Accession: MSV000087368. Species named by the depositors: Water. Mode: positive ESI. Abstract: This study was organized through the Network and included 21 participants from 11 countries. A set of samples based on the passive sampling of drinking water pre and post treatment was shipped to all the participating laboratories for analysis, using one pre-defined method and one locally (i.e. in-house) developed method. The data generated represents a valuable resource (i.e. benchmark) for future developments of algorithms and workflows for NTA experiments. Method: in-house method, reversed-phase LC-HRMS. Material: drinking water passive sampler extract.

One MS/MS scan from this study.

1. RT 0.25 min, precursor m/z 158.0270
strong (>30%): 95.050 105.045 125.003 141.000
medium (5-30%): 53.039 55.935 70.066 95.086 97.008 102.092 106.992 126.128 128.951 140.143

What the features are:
1 (158.0270): Composition C6H8NO2S+; not identified further.
Fragment ions: 53.039 C4H5+; 70.066 C4H8N+; 95.050 C6H7O+; 141.000 C6H5O2S+
